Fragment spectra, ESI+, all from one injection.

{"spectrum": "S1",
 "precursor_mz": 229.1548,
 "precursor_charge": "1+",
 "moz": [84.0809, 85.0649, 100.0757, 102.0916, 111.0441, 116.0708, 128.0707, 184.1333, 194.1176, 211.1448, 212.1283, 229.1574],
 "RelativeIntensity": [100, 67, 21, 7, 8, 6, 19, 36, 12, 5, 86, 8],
 "ann": ["C5H10N+", "C5H9O+", "C5H10NO+", "C5H12NO+", "C6H7O2+", "C5H10NO2+", "C6H10NO2+", "C10H18NO2+ (CH3NO lost)", "C11H16NO2+ (H2O + NH3 lost)", "C11H19N2O2+ (H2O lost)", "C11H18NO3+ (NH3 lost)", "C11H21N2O3+ (precursor)"]}
Call: The ion is C11H21N2O3+. Confidence 1.00. Observed at 131 s.

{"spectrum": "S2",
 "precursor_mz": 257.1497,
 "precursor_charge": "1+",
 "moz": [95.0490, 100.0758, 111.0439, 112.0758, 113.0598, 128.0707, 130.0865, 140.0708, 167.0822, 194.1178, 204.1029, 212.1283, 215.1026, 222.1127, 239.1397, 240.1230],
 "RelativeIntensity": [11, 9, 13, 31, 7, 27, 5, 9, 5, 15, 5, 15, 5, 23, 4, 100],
 "ann": ["C6H7O+", "C5H10NO+", "C6H7O2+", "C6H10NO+", "C6H9O2+", "C6H10NO2+", "C6H12NO2+", "C7H10NO2+", "C8H11N2O2+ (C4H10O2 lost)", "C11H16NO2+ (CH5NO2 lost)", "C12H14NO2+ (2 H2O + NH3 lost)", "C11H18NO3+ (CH3NO lost)", "C9H15N2O4+ (C3H6 lost)", "C12H16NO3+ (H2O + NH3 lost)", "C12H19N2O3+ (H2O lost)", "C12H18NO4+ (NH3 lost)"]}
Call: The ion is C12H21N2O4+. Confidence 0.99. Observed at 133 s.

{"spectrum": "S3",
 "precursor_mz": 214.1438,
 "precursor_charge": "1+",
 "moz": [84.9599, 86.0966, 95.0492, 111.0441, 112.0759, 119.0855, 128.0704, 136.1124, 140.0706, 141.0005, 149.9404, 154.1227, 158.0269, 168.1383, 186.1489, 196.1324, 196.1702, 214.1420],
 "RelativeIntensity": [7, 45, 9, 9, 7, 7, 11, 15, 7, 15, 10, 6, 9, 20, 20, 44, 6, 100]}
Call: No confident match or formula. Observed at 134 s.

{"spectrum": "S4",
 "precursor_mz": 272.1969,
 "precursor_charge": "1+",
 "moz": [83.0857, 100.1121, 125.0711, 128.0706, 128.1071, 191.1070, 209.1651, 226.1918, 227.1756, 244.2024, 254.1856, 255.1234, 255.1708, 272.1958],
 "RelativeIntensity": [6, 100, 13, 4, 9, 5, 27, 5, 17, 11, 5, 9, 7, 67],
 "ann": ["C6H11+", "C6H14N+", "C6H9N2O+", "C6H10NO2+", "C7H14NO+", "", "C12H21N2O+ (CH5NO2 lost)", "C12H24N3O+ (CH2O2 lost)", "C12H23N2O2+ (CH3NO lost)", "C12H26N3O2+ (CO lost)", "C13H24N3O2+ (H2O lost)", "", "C13H23N2O3+ (NH3 lost)", "C13H26N3O3+ (precursor)"]}
Call: Ion C13H26N3O3+, likely [M+H]+ of C13H25N3O3; structure open. Confidence 0.79. Observed at 135 s.

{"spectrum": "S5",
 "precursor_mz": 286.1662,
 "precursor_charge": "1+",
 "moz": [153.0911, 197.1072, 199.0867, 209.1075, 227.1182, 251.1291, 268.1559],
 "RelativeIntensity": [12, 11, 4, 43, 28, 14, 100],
 "ann": ["", "C13H13N2+ (C2H7N3O lost)", "C12H11N2O+ (C3H9N3 lost)", "C14H13N2+ (CH7N3O lost)", "C14H15N2O+ (CH5N3 lost)", "C15H15N4+ (H2O + NH3 lost)", "C15H18N5+ (H2O lost)"]}
Call: Best formula C15H19N5O as [M+H]+; not identified further. Observed at 136 s.

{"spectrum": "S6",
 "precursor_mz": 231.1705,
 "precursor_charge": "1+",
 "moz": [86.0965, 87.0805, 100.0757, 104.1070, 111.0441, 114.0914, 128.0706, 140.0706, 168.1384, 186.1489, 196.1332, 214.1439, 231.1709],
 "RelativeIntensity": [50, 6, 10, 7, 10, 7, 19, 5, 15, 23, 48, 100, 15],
 "ann": ["C5H12N+", "C5H11O+", "C5H10NO+", "C5H14NO+", "C6H7O2+", "C6H12NO+", "C6H10NO2+", "", "C10H18NO+ (CH5NO2 lost)", "C10H20NO2+ (CH3NO lost)", "C11H18NO2+ (H2O + NH3 lost)", "C11H20NO3+ (NH3 lost)", "C11H23N2O3+ (precursor)"]}
Call: The ion is C11H23N2O3+. Confidence 1.00. Observed at 136 s.

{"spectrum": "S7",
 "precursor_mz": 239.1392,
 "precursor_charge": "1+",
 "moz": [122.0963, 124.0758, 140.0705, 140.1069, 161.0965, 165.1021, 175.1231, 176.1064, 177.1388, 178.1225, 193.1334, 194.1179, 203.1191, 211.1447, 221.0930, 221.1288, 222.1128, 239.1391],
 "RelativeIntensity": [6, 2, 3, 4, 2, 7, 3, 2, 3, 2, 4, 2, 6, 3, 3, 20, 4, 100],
 "ann": ["C8H12N+", "C7H10NO+", "C7H10NO2+ (C5H9NO lost)", "C8H14NO+ (C4H5NO2 lost)", "C11H13O+ (CH6N2O2 lost)", "C9H13N2O+ (C3H6O2 lost)", "C11H15N2+ (CH2O2 + H2O lost)", "C11H14NO+ (CH5NO2 lost)", "C11H17N2+ (CH2O3 lost)", "C11H16NO+ (CH3NO2 lost)", "C11H17N2O+ (CH2O2 lost)", "C11H16NO2+ (CH3NO lost)", "", "C11H19N2O2+ (CO lost)", "", "C12H17N2O2+ (H2O lost)", "C12H16NO3+ (NH3 lost)", "C12H19N2O3+ (precursor)"]}
Call: The ion is C12H19N2O3+. Confidence 0.99. Observed at 138 s.

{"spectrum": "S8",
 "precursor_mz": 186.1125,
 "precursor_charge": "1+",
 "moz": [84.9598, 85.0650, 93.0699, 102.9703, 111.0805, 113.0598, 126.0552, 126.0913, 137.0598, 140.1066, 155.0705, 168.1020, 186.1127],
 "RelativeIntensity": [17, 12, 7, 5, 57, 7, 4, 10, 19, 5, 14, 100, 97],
 "ann": ["", "C5H9O+", "C7H9+ (C2H7NO3 lost)", "", "C7H11O+ (C2H5NO2 lost)", "C6H9O2+ (C3H7NO lost)", "C6H8NO2+ (C3H8O lost)", "C7H12NO+ (C2H4O2 lost)", "C8H9O2+ (CH7NO lost)", "C8H14NO+ (CH2O2 lost)", "C8H11O3+ (CH5N lost)", "C9H14NO2+ (H2O lost)", "C9H16NO3+ (precursor)"]}
Call: The ion is C9H16NO3+. Confidence 1.00. Observed at 141 s.

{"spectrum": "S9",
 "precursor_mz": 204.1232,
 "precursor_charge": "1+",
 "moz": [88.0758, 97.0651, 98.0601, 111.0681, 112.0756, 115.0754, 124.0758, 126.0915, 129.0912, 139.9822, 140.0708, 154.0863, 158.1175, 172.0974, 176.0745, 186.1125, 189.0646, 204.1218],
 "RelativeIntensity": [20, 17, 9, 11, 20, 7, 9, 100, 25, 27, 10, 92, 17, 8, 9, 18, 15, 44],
 "ann": ["C4H10NO+", "C6H9O+", "C5H8NO+", "", "C6H10NO+ (C3H8O3 lost)", "C6H11O2+ (C3H7NO2 lost)", "C7H10NO+ (C2H8O3 lost)", "C7H12NO+ (C2H6O3 lost)", "C7H13O2+ (C2H5NO2 lost)", "", "C7H10NO2+ (C2H8O2 lost)", "C8H12NO2+ (CH6O2 lost)", "C8H16NO2+ (CH2O2 lost)", "C8H14NO3+ (CH4O lost)", "", "C9H16NO3+ (H2O lost)", "", "C9H18NO4+ (precursor)"]}
Call: The ion is C9H18NO4+. Confidence 1.00. Observed at 144 s.

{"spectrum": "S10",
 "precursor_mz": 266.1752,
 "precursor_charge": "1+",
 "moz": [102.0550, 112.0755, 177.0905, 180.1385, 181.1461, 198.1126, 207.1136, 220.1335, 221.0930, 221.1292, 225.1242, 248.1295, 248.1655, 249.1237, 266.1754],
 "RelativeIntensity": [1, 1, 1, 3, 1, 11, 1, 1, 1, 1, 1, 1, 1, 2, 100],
 "ann": ["C4H8NO2+", "C6H10NO+", "C11H13O2+ (C4H11NO lost)", "C11H18NO+ (C4H6O2 lost)", "", "C10H16NO3+ (C5H8 lost)", "", "C13H18NO2+ (C2H6O lost)", "", "", "", "", "C15H22NO2+ (H2O lost)", "", "C15H24NO3+ (precursor)"]}
Call: Best ion formula, uncertain: C15H24NO3+. Confidence 0.70. Observed at 145 s.

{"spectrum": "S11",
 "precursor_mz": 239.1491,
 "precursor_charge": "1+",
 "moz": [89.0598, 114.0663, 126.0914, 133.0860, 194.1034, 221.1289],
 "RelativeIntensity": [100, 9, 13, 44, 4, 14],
 "ann": ["C4H9O2+", "", "", "C6H13O3+", "", ""]}
Call: The ion is C10H23O6+. Class: Organooxygen compounds. May be an in-source fragment. Confidence 1.00. Observed at 145 s.

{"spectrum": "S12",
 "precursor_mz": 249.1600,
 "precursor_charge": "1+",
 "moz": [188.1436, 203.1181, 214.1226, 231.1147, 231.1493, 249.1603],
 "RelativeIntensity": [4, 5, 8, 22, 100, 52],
 "ann": ["C13H18N+ (CH3NO2 lost)", "C12H15N2O+ (C2H6O lost)", "C14H16NO+ (H2O + NH3 lost)", "", "C14H19N2O+ (H2O lost)", "C14H21N2O2+ (precursor)"]}
Call: Ion C14H21N2O2+, likely [M+H]+ of C14H20N2O2; structure open. Confidence 0.73. Observed at 152 s.

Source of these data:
Source given for the study: environmental samples
Mass spectrometer: Q Exactive
Material: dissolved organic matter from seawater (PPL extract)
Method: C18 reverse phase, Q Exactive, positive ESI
Extract: solid phase extraction (PPL), methanol
Data set: Lab ETNP 2017 and 2018
